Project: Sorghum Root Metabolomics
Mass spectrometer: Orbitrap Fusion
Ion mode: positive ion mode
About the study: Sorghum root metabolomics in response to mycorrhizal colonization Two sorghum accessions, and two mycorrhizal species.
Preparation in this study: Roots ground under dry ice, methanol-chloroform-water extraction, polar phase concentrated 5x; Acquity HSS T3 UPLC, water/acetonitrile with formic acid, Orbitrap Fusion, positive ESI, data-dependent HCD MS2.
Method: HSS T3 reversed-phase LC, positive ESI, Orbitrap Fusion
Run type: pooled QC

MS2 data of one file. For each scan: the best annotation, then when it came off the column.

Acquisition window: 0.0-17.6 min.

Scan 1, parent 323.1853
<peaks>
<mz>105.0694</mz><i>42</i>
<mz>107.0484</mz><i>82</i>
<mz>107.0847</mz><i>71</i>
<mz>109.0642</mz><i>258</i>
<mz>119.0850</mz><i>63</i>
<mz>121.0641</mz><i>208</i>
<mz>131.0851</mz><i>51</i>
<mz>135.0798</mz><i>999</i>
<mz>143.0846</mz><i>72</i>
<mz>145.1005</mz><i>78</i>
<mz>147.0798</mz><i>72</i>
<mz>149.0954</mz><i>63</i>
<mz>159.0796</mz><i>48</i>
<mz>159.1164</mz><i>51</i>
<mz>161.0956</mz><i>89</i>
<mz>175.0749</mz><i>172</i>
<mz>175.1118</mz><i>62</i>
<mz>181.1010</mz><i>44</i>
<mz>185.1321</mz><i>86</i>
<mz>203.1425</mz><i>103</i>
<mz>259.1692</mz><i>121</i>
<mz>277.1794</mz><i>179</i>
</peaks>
Ion C18H27O5+, likely [M+H]+ of C18H26O5; structure open. tR 12.2 min.
Peak formulas, by exact mass: 105.0694: C8H9+; 107.0484: C7H7O+; 107.0847: C8H11+; 109.0642: C7H9O+; 119.0850: C9H11+; 121.0641: C8H9O+; 131.0851: C10H11+; 135.0798: C9H11O+; 143.0846: C11H11+; 145.1005: C11H13+; 147.0798: C10H11O+; 149.0954: C10H13O+; 159.0796: C11H11O+; 159.1164: C12H15+; 161.0956: C11H13O+; 175.0749: C11H11O2+; 175.1118: C12H15O+; 185.1321: C14H17+; 203.1425: C14H19O+; 259.1692: C17H23O2+ loss of CH2O2 + H2O; 277.1794: C17H25O3+ loss of CH2O2

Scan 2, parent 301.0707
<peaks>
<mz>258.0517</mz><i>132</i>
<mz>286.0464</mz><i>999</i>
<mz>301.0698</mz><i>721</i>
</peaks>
The ion is C16H13O6+. tR 12.0 min.
Peak formulas, by exact mass: 258.0517: C14H10O5+•; 286.0464: C15H10O6+•; 301.0698: precursor

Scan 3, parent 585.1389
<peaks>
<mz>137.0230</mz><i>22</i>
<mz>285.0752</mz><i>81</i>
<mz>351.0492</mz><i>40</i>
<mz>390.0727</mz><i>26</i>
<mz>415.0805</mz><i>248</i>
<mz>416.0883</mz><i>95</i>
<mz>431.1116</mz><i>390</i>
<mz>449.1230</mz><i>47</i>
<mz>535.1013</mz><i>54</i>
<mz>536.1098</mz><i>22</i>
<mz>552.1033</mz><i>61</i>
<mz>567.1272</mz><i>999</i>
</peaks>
Ion C32H25O11+, likely [M+H]+ of C32H24O11; structure open. tR 11.8 min.
Peak formulas, by exact mass: 285.0752: C16H13O5+; 351.0492: C19H11O7+; 415.0805: C24H15O7+; 431.1116: C25H19O7+; 535.1013: C31H19O9+ loss of CH6O2; 567.1272: C32H23O10+ loss of H2O

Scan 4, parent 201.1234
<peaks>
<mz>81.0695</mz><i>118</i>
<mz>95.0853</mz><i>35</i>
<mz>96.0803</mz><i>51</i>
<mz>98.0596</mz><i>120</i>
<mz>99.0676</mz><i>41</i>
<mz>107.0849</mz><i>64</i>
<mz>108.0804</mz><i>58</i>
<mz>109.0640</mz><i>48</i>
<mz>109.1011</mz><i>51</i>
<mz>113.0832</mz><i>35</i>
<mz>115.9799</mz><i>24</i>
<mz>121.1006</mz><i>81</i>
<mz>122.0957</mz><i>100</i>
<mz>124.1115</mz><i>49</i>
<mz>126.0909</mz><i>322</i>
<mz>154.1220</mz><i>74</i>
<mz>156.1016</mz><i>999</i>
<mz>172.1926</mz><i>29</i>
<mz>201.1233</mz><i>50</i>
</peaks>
The ion is C9H17N2O3+. tR 12.3 min.
Peak formulas, by exact mass: 81.0695: C6H9+; 96.0803: C6H10N+; 98.0596: C5H8NO+; 107.0849: C8H11+ loss of CH6N2O3; 108.0804: C7H10N+ loss of C2H7NO3; 109.0640: C7H9O+ loss of C2H8N2O2; 109.1011: C8H13+ loss of CH4N2O3; 122.0957: C8H12N+ loss of CH5NO3; 124.1115: C8H14N+ loss of CH3NO3; 126.0909: C7H12NO+ loss of C2H5NO2; 156.1016: C8H14NO2+ loss of CH3NO; 201.1233: precursor

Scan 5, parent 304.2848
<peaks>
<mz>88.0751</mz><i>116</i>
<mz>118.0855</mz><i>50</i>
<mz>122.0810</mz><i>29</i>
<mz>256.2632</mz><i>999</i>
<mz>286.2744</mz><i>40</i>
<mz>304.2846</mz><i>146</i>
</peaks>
The ion is C17H38NO3+. tR 12.9 min.
Peak formulas, by exact mass: 88.0751: C4H10NO+; 118.0855: C5H12NO2+; 256.2632: C16H34NO+ loss of CH4O2; 304.2846: precursor

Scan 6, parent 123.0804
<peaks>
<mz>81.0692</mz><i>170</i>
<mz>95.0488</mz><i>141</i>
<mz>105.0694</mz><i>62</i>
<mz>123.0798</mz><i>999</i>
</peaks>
Ion C8H11O+, likely [M+H]+ of C8H10O; structure open. tR 12.8 min.
Peak formulas, by exact mass: 81.0692: C6H9+ loss of C2H2O; 95.0488: C6H7O+ loss of C2H4; 105.0694: C8H9+ loss of H2O; 123.0798: precursor
Candidates for C8H10O [M+H]+, with the chance of each: 4-Ethylphenol, CCc1ccc(O)cc1: 37%; 5-methylbicyclo[3.2.0]hept-2-en-6-one, CC12CC=CC1CC2=O: 6%; 1-[(1R,5S,6R)-6-bicyclo[3.1.0]hex-2-enyl]ethanone, CC(=O)C1C2C=CCC21: 4%; none of these: 53%

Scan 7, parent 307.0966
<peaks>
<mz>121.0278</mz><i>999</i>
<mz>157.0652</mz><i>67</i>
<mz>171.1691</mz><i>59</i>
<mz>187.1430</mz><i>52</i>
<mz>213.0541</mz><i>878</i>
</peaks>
Ion C19H15O4+, likely [M+H]+ of C19H14O4; structure open. Likely class: Benzene and substituted derivatives. tR 12.8 min.
Peak formulas, by exact mass: 121.0278: C7H5O2+; 157.0652: C11H9O+; 213.0541: C13H9O3+ loss of C6H6O
Candidates for C19H14O4 [M+H]+, with the chance of each: O=C(c1ccc(O)cc1)c1ccc(O)cc1-c1ccc(O)cc1: 11%; [4-(4-hydroxyphenoxy)phenyl]-(4-hydroxyphenyl)methanone, O=C(c1ccc(O)cc1)c1ccc(Oc2ccc(O)cc2)cc1: 4%; O=C(c1ccc(O)cc1)c1ccc(O)c(-c2ccc(O)cc2)c1: 3%; none of these: 82%

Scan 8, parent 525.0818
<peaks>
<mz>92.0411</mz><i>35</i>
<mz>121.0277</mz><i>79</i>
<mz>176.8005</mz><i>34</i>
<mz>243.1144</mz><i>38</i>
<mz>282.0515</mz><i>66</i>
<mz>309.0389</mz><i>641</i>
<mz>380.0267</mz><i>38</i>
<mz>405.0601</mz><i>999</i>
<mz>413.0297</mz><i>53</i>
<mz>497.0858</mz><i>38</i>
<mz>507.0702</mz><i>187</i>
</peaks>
Ion C29H17O10+, likely [M+H]+ of C29H16O10; structure open. tR 12.5 min.
Peak formulas, by exact mass: 121.0277: C7H5O2+; 309.0389: C17H9O6+; 405.0601: C22H13O8+; 507.0702: C29H15O9+ loss of H2O
Candidates for C29H16O10 [M+H]+, with the chance of each: Cc1cc(O)c2c(c1)C(=O)c1c(c(O)cc(O)c1-c1c(O)cc(O)c3c1C(=O)c1cccc(O)c1C3=O)C2=O (in silico): 10%; Cc1cc(O)c2c(c1)C(=O)c1cc(O)c(-c3c(O)cc4c(c3O)C(=O)c3c(O)cccc3C4=O)c(O)c1C2=O (in silico): 8%; none of these: 82%

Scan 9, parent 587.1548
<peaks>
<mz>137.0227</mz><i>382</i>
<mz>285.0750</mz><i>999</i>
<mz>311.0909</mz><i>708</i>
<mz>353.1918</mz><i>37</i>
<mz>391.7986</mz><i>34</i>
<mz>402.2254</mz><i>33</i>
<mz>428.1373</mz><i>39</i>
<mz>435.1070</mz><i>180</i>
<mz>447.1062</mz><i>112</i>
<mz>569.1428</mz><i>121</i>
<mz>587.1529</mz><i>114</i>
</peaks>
Ion formula probably C32H27O11+. tR 12.1 min.
Peak formulas, by exact mass: 137.0227: C7H5O3+; 285.0750: C16H13O5+; 311.0909: C18H15O5+; 435.1070: C24H19O8+; 447.1062: C25H19O8+; 569.1428: C32H25O10+ loss of H2O; 587.1529: precursor

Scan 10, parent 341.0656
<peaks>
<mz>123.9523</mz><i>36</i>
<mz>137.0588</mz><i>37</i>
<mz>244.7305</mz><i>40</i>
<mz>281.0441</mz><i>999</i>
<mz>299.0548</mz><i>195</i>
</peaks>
The ion is C18H13O7+. tR 12.3 min.
Peak formulas, by exact mass: 281.0441: C16H9O5+ loss of C2H4O2; 299.0548: C16H11O6+ loss of C2H2O

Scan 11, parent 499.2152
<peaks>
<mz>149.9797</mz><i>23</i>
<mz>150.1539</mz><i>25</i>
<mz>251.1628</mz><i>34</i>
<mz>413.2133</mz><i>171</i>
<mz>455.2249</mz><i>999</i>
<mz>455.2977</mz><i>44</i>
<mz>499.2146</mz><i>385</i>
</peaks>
Ion C22H36NaO11+, likely [M+Na]+ of C22H36O11; structure open. tR 12.0 min.
Peak formulas, by exact mass: 413.2133: C19H34NaO8+ loss of C3H2O3; 455.2249: C21H36NaO9+ loss of CO2; 499.2146: precursor

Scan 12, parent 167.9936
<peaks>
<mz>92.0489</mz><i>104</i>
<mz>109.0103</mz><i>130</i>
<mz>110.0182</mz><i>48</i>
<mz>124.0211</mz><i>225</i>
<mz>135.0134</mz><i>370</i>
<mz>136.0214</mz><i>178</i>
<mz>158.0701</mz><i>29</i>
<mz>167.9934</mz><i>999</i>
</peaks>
Putatively 2-Mercaptobenzothiazole (C7H5NS2, [M+H]+): Sc1nc2ccccc2s1 Isomers are not excluded. tR 12.2 min.
Peak formulas, by exact mass: 92.0489: C6H6N+ loss of CS2; 109.0103: C6H5S+ loss of CHNS; 110.0182: C6H6S+•; 124.0211: C6H6NS+ loss of CS; 135.0134: C7H5NS+•; 136.0214: C7H6NS+ loss of S; 167.9934: precursor
